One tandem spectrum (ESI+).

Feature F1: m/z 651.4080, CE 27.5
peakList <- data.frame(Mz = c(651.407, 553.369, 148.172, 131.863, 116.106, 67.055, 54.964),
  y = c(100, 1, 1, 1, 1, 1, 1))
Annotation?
No confident match or formula.

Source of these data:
Study organism: Indigofera bungeana
Acquired on: Q Exactive
Data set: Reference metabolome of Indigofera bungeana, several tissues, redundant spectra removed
